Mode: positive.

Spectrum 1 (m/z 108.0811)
(53.039,1);(55.055,3) = C4H7+;(65.039,3) = C5H5+;(67.055,47) = C5H7+;(67.936,5);(79.055,11) = C6H7+;
(80.050,2);(80.058,1);(81.034,2);(81.070,21) = C6H9+;(85.007,3);(86.007,2);
(91.055,7) = C7H7+;(93.058,11) = C6H7N+•;(108.081,100) = C7H10N+ (precursor)
Call: The ion is C7H10N+. tR 3.4 min.

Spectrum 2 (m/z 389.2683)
(81.070,21) = C6H9+;(93.070,29) = C7H9+;(95.086,51) = C7H11+;(109.102,25) = C8H13+;(123.080,28) = C8H11O+;(145.101,40) = C11H13+;
(147.117,30) = C11H15+;(157.101,47) = C12H13+;(159.117,48) = C12H15+;(183.116,26);(185.133,26) = C14H17+;(197.131,30);
(211.149,36) = C16H19+;(335.237,39) = C24H31O+;(347.219,41);(353.247,100) = C24H33O2+;(371.259,85) = C24H35O3+;(372.224,24)
Call: The ion is best explained as C24H37O4+. tR 3.5 min.

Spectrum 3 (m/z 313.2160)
(81.071,14) = C6H9+;(83.086,11) = C6H11+;(93.070,11) = C7H9+;(95.086,10) = C7H11+;(107.086,10) = C8H11+;(119.086,10) = C9H11+;
(131.086,11) = C10H11+;(133.101,13) = C10H13+;(143.086,12) = C11H11+;(145.101,11) = C11H13+;(159.116,12) = C12H15+;(171.117,22) = C13H15+;
(185.132,16) = C14H17+;(197.133,10) = C15H17+;(249.163,13) = C19H21+;(277.194,12);(295.205,19) = C21H27O+;(313.216,100) = C21H29O2+ (precursor)
Call: The ion is C21H29O2+. tR 3.5 min.

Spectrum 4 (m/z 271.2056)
(81.071,8) = C6H9+;(95.086,9) = C7H11+;(105.070,7) = C8H9+;(107.086,6) = C8H11+;(133.101,6) = C10H13+;(145.101,11) = C11H13+;
(147.117,12) = C11H15+;(159.117,10) = C12H15+;(161.096,8) = C11H13O+;(161.133,19) = C12H17+;(171.117,6) = C13H15+;(173.132,7) = C13H17+;
(197.133,15) = C15H17+;(211.148,8) = C16H19+;(213.164,12) = C16H21+;(243.211,8) = C18H27+;(253.195,43) = C19H25+;(271.206,100) = C19H27O+ (precursor)
Call: The ion is C19H27O+. tR 3.5 min.

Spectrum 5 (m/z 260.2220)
(55.055,5) = C4H7+;(67.055,4);(69.071,8) = C5H9+;(70.066,5) = C4H8N+;(81.070,7) = C6H9+;(83.086,10) = C6H11+;
(95.086,10) = C7H11+;(97.102,7) = C7H13+;(109.102,9) = C8H13+;(111.117,3);(123.117,5) = C9H15+;(133.101,3);
(189.164,8) = C14H21+;(224.201,88) = C14H26NO+;(225.204,4);(242.211,100) = C14H28NO2+;(243.214,9);(260.222,47) = C14H30NO3+ (precursor)
Call: Ion C14H30NO3+, likely [M+H]+ of C14H29NO3; structure open. tR 3.5 min.

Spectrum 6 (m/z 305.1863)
(95.086,5) = C7H11+;(108.081,3);(120.081,3);(124.076,6) = C7H10NO+;(126.092,5) = C7H12NO+;(138.091,10) = C8H12NO+;
(166.086,16) = C9H12NO2+;(168.102,3);(180.102,100) = C10H14NO2+;(181.105,6);(245.166,8) = C15H21N2O+;(258.132,5);
(305.184,6) = C17H25N2O3+ (precursor)
Call: The ion is C17H25N2O3+. tR 3.5 min.

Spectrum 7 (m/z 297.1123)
(91.054,5);(104.053,5);(105.070,7) = C8H9+;(107.049,7) = C7H7O+;(107.086,5);(123.044,5) = C7H7O2+;
(133.065,100) = C9H9O+;(143.086,4);(149.060,29) = C9H9O2+;(165.055,9) = C9H9O3+;(171.116,4);(197.133,3);
(215.144,4);(225.163,4);(261.091,4) = C18H13O2+;(279.102,9) = C18H15O3+;(279.211,7);(297.112,33) = C18H17O4+ (precursor)
Call: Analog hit: Enterolactone | O=C1OCC(Cc2cccc(O)c2)C1Cc1cccc(O)c1 | [M+H-H2O]+ | delta +15.9949 | +O. That gives C18H17O4+. Treat the relationship as a lead only. tR 3.6 min.

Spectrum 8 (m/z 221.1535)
(67.055,7) = C5H7+;(79.055,10) = C6H7+;(81.070,60) = C6H9+;(93.070,13) = C7H9+;(95.086,100) = C7H11+;(105.070,5) = C8H9+;
(107.086,7) = C8H11+;(119.086,12) = C9H11+;(131.086,5) = C10H11+;(133.101,9) = C10H13+;(147.117,7) = C11H15+;(161.133,13) = C12H17+;
(175.148,51) = C13H19+;(176.151,6);(178.046,5);(185.133,8) = C14H17+;(203.142,17) = C14H19O+;(221.153,27) = C14H21O2+ (precursor)
Call: The ion is C14H21O2+. tR 3.6 min.
Structure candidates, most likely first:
- 1-oxacyclopentadeca-7,10,13-trien-2-one, O=C1CCCCC=CCC=CCC=CCO1 as [M+H]+, p=0.06
- 1a,1b-dihomo-jasmonic acid, CCC=CCC1C(=O)CCC1CCCC(=O)O as [M+H-H2O]+, p=0.06
- C=C1CCC=C(C)CCC2CC(=O)OCC12 as [M+H]+, p=0.03
- not listed, p=0.85

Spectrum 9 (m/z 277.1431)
(81.070,6) = C6H9+;(93.070,9) = C7H9+;(95.086,7) = C7H11+;(105.070,7) = C8H9+;(107.086,8) = C8H11+;(119.086,6) = C9H11+;
(135.080,12) = C9H11O+;(135.116,6) = C10H15+;(137.060,7) = C8H9O2+;(151.075,10) = C9H11O2+;(163.075,100) = C10H11O2+;(189.092,7) = C12H13O2+;
(213.127,9) = C15H17O+;(217.122,7) = C14H17O2+;(231.138,26) = C15H19O2+;(241.121,9);(259.132,31) = C16H19O3+;(277.142,50) = C16H21O4+ (precursor)
Call: The ion is C16H21O4+. tR 3.6 min.

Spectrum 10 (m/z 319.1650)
(107.086,3);(124.076,6) = C7H10NO+;(132.080,3);(148.076,89) = C9H10NO+;(149.080,5);(149.096,16) = C10H13O+;
(166.086,100) = C9H12NO2+;(167.090,3);(176.071,6) = C10H10NO2+;(189.127,5) = C13H17O+;(194.081,54) = C10H12NO3+;(194.118,7) = C11H16NO2+;
(195.084,3);(231.148,4);(259.143,4);(273.160,26) = C16H21N2O2+;(291.169,6);(301.154,13) = C17H21N2O3+
Call: Ion C17H23N2O4+, likely [M+H]+ of C17H22N2O4; structure open. tR 3.6 min.

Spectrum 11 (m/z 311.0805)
(68.050,2);(92.050,18) = C6H6N+;(108.045,32) = C6H6NO+;(110.060,3) = C6H8NO+;(127.050,2) = C5H7N2O2+;(154.061,3) = C6H8N3O2+;
(155.069,5);(156.011,62) = C6H6NO2S+;(156.077,85) = C6H10N3O2+;(157.015,2);(157.081,2);(173.058,3);
(218.023,12) = C6H8N3O4S+;(230.079,3);(236.033,5);(245.103,17) = C12H13N4O2+;(311.080,100) = C12H15N4O4S+ (precursor)
Call: [M+H]+ of Sulfadimethoxine (C12H14N4O4S); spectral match. COc1cc(NS(=O)(=O)c2ccc(N)cc2)nc(OC)n1 Ambiguous: Sulfadoxine (COc1ncnc(NS(=O)(=O)c2ccc(N)cc2)c1OC) fits too. tR 3.6 min.

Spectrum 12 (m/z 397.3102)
(81.070,17) = C6H9+;(95.086,21) = C7H11+;(107.086,13) = C8H11+;(109.101,41) = C8H13+;(119.085,10) = C9H11+;(121.101,12) = C9H13+;
(135.117,9) = C10H15+;(145.101,17) = C11H13+;(157.101,9) = C12H13+;(159.117,14) = C12H15+;(171.117,14) = C13H15+;(173.132,12);
(185.132,10);(253.194,9);(271.206,12) = C19H27O+;(361.292,12);(379.302,30);(397.310,100) = C27H41O2+ (precursor)
Call: The ion is C27H41O2+. tR 3.6 min.

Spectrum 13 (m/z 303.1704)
(55.055,14) = C4H7+;(83.086,33) = C6H11+;(95.086,4);(108.081,26) = C7H10N+;(124.076,5) = C7H10NO+;(126.091,53) = C7H12NO+;
(134.096,4);(136.076,29) = C8H10NO+;(137.079,3);(150.091,100) = C9H12NO+;(178.086,45) = C10H12NO2+;(180.102,24) = C10H14NO2+;
(233.165,7) = C14H21N2O+;(261.160,8) = C15H21N2O2+;(275.176,18) = C16H23N2O2+;(285.157,4);(293.186,4);(303.168,15) = C17H23N2O3+ (precursor)
Call: The ion is C17H23N2O3+. tR 3.6 min.

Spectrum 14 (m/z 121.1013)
(55.055,5) = C4H7+;(67.055,16) = C5H7+;(77.879,3);(78.998,6);(79.055,51) = C6H7+;(91.055,13) = C7H7+;
(92.058,3);(93.070,100) = C7H9+;(94.074,4);(95.050,13);(97.008,21);(99.003,3);
(103.054,6);(105.070,14) = C8H9+;(107.929,2);(116.966,5);(119.086,3);(121.101,79) = C9H13+ (precursor)
Call: The ion is C9H13+. tR 3.7 min.

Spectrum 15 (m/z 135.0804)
(53.940,3);(57.942,3);(67.055,4) = C5H7+;(70.892,4);(75.017,4);(79.055,21) = C6H7+;
(83.955,3);(91.055,18) = C7H7+;(93.070,18) = C7H9+;(105.070,7) = C8H9+;(106.073,4);(107.049,8) = C7H7O+;
(107.086,27) = C8H11+;(126.955,3);(135.080,100) = C9H11O+ (precursor)
Call: The ion is C9H11O+. tR 3.7 min.

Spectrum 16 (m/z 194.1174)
(58.066,17) = C3H8N+;(79.055,3) = C6H7+;(84.960,3);(93.070,3) = C7H9+;(105.070,3) = C8H9+;(107.049,3) = C7H7O+;
(107.086,3) = C8H11+;(119.086,3) = C9H11+;(125.060,2);(135.044,61) = C8H7O2+;(135.081,4) = C9H11O+;(135.116,3) = C10H15+;
(138.055,5) = C7H8NO2+;(138.127,3) = C9H16N+;(148.112,4) = C10H14N+;(153.055,7);(189.043,7);(194.118,100) = C11H16NO2+ (precursor)
Call: The ion is C11H16NO2+. tR 3.7 min.
Structure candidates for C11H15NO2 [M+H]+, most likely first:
- 2-phenyl-2-(propylamino)acetic acid, CCCNC(C(=O)O)c1ccccc1, p=0.18
- not listed, p=0.82

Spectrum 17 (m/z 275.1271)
(95.086,9) = C7H11+;(107.086,9) = C8H11+;(133.065,15) = C9H9O+;(133.101,6) = C10H13+;(135.080,13) = C9H11O+;(147.117,8) = C11H15+;
(159.116,9);(161.060,100) = C10H9O2+;(179.070,30) = C10H11O3+;(187.112,11) = C13H15O+;(188.107,7);(201.127,7) = C14H17O+;
(206.118,51);(229.122,9) = C15H17O2+;(232.125,7);(239.107,8) = C16H15O2+;(257.117,8) = C16H17O3+;(257.189,7)
Call: The ion is C16H19O4+. tR 3.8 min.

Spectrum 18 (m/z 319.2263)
(69.070,13) = C5H9+;(81.071,15) = C6H9+;(93.070,15) = C7H9+;(95.086,17) = C7H11+;(105.070,11) = C8H9+;(107.086,14) = C8H11+;
(121.101,17) = C9H13+;(123.117,11) = C9H15+;(125.096,17) = C8H13O+;(135.117,29) = C10H15+;(145.101,12) = C11H13+;(147.117,13) = C11H15+;
(149.132,32) = C11H17+;(163.148,24) = C12H19+;(173.132,12) = C13H17+;(243.210,31) = C18H27+;(301.216,19) = C20H29O2+;(319.227,100) = C20H31O3+ (precursor)
Call: The ion is C20H31O3+. tR 3.8 min.

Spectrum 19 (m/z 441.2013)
(145.028,21) = C9H5O2+;(177.055,100) = C10H9O3+;(178.058,4);(248.128,3) = C14H18NO3+;(265.154,23) = C14H21N2O3+
Call: Tentative: Diferuloyl putrescine (C24H28N2O6, [M+H]+), COc1cc(C=CC(=O)NCCCCNC(=O)C=Cc2ccc(O)c(OC)c2)ccc1O, or a close isomer. tR 3.8 min.

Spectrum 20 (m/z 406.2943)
(81.070,5) = C6H9+;(93.070,4) = C7H9+;(95.086,5) = C7H11+;(105.070,4) = C8H9+;(107.086,4) = C8H11+;(121.101,3) = C9H13+;
(133.101,4) = C10H13+;(135.117,3) = C10H15+;(145.101,4) = C11H13+;(147.117,4) = C11H15+;(159.117,5) = C12H15+;(171.117,3) = C13H15+;
(353.249,6) = C24H33O2+;(370.274,4) = C24H36NO2+;(387.253,5);(388.285,43) = C24H38NO3+;(389.283,6);(406.295,100) = C24H40NO4+ (precursor)
Call: Best ion formula, uncertain: C24H40NO4+. tR 3.8 min.

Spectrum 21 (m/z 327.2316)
(105.070,9) = C8H9+;(107.086,12) = C8H11+;(119.086,7) = C9H11+;(121.101,8) = C9H13+;(133.101,7) = C10H13+;(143.086,9) = C11H11+;
(145.101,11) = C11H13+;(147.117,7) = C11H15+;(157.102,9) = C12H13+;(159.117,14) = C12H15+;(173.132,9) = C13H17+;(185.132,7) = C14H17+;
(202.084,13);(253.195,77) = C19H25+;(254.201,8);(281.226,10) = C21H29+;(309.221,11) = C22H29O+;(327.232,100) = C22H31O2+ (precursor)
Call: The ion is C22H31O2+. tR 3.8 min.

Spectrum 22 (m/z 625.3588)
(55.055,7) = C4H7+;(83.086,10) = C6H11+;(126.091,10) = C7H12NO+;(140.068,16);(180.102,8) = C10H14NO2+;(231.112,8);
(273.159,7) = C16H21N2O2+;(285.160,15) = C17H21N2O2+;(297.885,6);(301.155,38) = C17H21N2O3+;(329.149,10) = C18H21N2O4+;(343.166,44) = C19H23N2O4+;
(344.173,100) = C19H24N2O4+•;(345.177,11);(377.170,6) = C19H25N2O6+;(468.249,92) = C26H34N3O5+;(469.253,14);(593.333,39) = C33H45N4O6+
Call: Ion C34H49N4O7+, likely [M+H]+ of C34H48N4O7; structure open. tR 3.9 min.

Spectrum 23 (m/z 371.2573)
(81.070,15) = C6H9+;(93.070,14) = C7H9+;(95.086,18) = C7H11+;(105.070,15) = C8H9+;(107.086,15) = C8H11+;(133.101,15) = C10H13+;
(145.101,18) = C11H13+;(147.117,19) = C11H15+;(157.101,14) = C12H13+;(159.117,30) = C12H15+;(161.132,17) = C12H17+;(173.133,14) = C13H17+;
(211.148,17) = C16H19+;(253.194,19) = C19H25+;(255.210,25) = C19H27+;(335.237,26) = C24H31O+;(353.247,100) = C24H33O2+;(371.258,97) = C24H35O3+ (precursor)
Call: The ion is C24H35O3+. tR 3.9 min.

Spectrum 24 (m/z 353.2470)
(93.070,7) = C7H9+;(95.086,8) = C7H11+;(119.085,7) = C9H11+;(131.086,7) = C10H11+;(133.101,7) = C10H13+;(143.086,6) = C11H11+;
(145.101,8) = C11H13+;(147.117,7) = C11H15+;(157.101,14) = C12H13+;(159.117,11) = C12H15+;(197.132,9) = C15H17+;(211.148,20) = C16H19+;
(252.187,9) = C19H24+•;(253.158,7) = C18H21O+;(271.169,7) = C18H23O2+;(317.227,8) = C24H29+;(335.237,31) = C24H31O+;(353.247,100) = C24H33O2+ (precursor)
Call: The ion is C24H33O2+. tR 3.9 min.

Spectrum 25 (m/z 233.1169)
(81.070,14) = C6H9+;(97.065,6) = C6H9O+;(109.065,13) = C7H9O+;(127.075,7) = C7H11O2+;(131.085,5) = C10H11+;(137.060,59) = C8H9O2+;
(145.101,8) = C11H13+;(159.117,11) = C12H15+;(163.075,10) = C10H11O2+;(175.075,9) = C11H11O2+;(177.091,14) = C11H13O2+;(187.112,7) = C13H15O+;
(187.148,18);(189.091,100) = C12H13O2+;(191.106,22) = C12H15O2+;(205.122,5) = C13H17O2+;(215.106,80) = C14H15O2+;(233.117,61) = C14H17O3+ (precursor)
Call: The ion is C14H17O3+. tR 3.9 min.

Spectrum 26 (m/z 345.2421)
(95.086,22) = C7H11+;(107.086,24) = C8H11+;(109.102,19) = C8H13+;(119.086,22) = C9H11+;(121.101,49) = C9H13+;(135.117,21) = C10H15+;
(145.101,21) = C11H13+;(147.117,37) = C11H15+;(159.117,54) = C12H15+;(161.132,33) = C12H17+;(173.133,27) = C13H17+;(253.195,86) = C19H25+;
(271.205,50) = C19H27O+;(281.226,27) = C21H29+;(299.237,64) = C21H31O+;(309.222,27) = C22H29O+;(327.232,100) = C22H31O2+;(345.242,94) = C22H33O3+ (precursor)
Call: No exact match. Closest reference: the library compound, CC1(C(=O)O)CCCC2(C)C1CCC13CC(CCC21)C1(CO)OC31 ([M+H-H2O]+ 317.2111), shifted by +28.0313 (+C2H4). Ion formula C22H33O3+. The formula is firmer than the structure. tR 3.9 min.

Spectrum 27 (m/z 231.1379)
(81.070,8) = C6H9+;(135.080,46) = C9H11O+;(157.101,5) = C12H13+;(161.096,12) = C11H13O+;(171.117,7) = C13H15+;(173.096,7) = C12H13O+;
(175.112,11) = C12H15O+;(185.132,11) = C14H17+;(186.099,4);(187.112,100) = C13H15O+;(188.115,10);(189.128,34) = C13H17O+;
(196.093,6);(198.104,6);(203.143,9) = C14H19O+;(213.127,66) = C15H17O+;(213.161,5);(231.138,91) = C15H19O2+ (precursor)
Call: The ion is C15H19O2+. tR 4.0 min.

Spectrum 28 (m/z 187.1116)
(79.022,4);(81.070,3) = C6H9+;(117.070,6) = C9H9+;(131.086,16) = C10H11+;(138.817,3);(140.825,4);
(145.101,18) = C11H13+;(146.060,4);(159.116,21) = C12H15+;(163.115,12);(169.101,5) = C13H13+;(172.088,19) = C12H12O+•;
(187.112,100) = C13H15O+ (precursor)
Call: The ion is C13H15O+. tR 4.0 min.

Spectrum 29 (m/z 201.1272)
(56.965,5);(67.055,6) = C5H7+;(81.071,7) = C6H9+;(93.070,5) = C7H9+;(117.070,7) = C9H9+;(121.065,7) = C8H9O+;
(131.085,12) = C10H11+;(145.064,10) = C10H9O+;(145.101,27) = C11H13+;(159.080,19) = C11H11O+;(159.117,18) = C12H15+;(172.086,8);
(173.096,17) = C12H13O+;(173.132,7) = C13H17+;(183.117,18) = C14H15+;(184.058,6);(186.105,8) = C13H14O+•;(201.128,100) = C14H17O+ (precursor)
Call: The ion is C14H17O+. tR 4.0 min.

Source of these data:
Organism or sample type: Rattus norvegicus
Instrument: Q Exactive
Latitude and longitude as deposited: 42.06 N, 87.67 W
Material: feces
Extract: methanol-water methanol-water (1:1)
Method: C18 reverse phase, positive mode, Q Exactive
Treatment: prebiotic diet (GOS and polydextrose)
Strain: Sprague Dawley
Time: time point 3
Sleep: sleep deprivation
Dataset: ONR Primary - Stool and Plasma
Keywords: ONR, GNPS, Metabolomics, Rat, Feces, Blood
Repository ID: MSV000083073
